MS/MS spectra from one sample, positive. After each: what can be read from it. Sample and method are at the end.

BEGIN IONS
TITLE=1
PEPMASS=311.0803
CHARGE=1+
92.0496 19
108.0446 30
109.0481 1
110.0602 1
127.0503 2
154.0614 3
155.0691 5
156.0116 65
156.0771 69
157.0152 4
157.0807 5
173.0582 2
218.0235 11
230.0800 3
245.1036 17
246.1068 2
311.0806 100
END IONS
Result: Fragment formulas: 156.0771 C6H10N3O2+, 156.0116 C6H6NO2S+, 108.0446 C6H6NO+, 92.0496 C6H6N+. [M+H]+, C12H14N4O4S, COc1cc(NS(=O)(=O)c2ccc(N)cc2)nc(OC)n1, Sulfadimethoxine [level 2] Could also be Sulfadoxine (COc1ncnc(NS(=O)(=O)c2ccc(N)cc2)c1OC). Belongs to Benzenoids / Benzene and substituted derivatives. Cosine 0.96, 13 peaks. Observed at 185 s.

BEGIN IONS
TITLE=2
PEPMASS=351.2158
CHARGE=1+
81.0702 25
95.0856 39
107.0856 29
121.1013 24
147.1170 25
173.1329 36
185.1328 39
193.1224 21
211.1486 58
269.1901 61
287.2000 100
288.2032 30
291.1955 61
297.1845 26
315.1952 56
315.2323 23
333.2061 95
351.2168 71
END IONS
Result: Main product ions: 333.2061 C20H29O4+, 287.2000 C19H27O2+, 269.1901 C19H25O+. Ion formula C20H31O5+; adduct and structure open. Observed at 188 s.

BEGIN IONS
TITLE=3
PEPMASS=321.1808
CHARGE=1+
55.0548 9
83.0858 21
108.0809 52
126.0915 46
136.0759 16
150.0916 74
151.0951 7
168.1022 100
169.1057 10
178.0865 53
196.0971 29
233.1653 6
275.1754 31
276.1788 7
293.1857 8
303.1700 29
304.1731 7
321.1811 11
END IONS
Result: Fragment formulas: 178.0865 C10H12NO2+, 168.1022 C9H14NO2+, 150.0916 C9H12NO+, 108.0809 C7H10N+. Ion formula C17H25N2O4+; adduct and structure open. Observed at 186 s.

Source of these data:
Species: Rattus norvegicus
MS platform: Q Exactive
Material: feces
Study: ONR RatStudy
Accession: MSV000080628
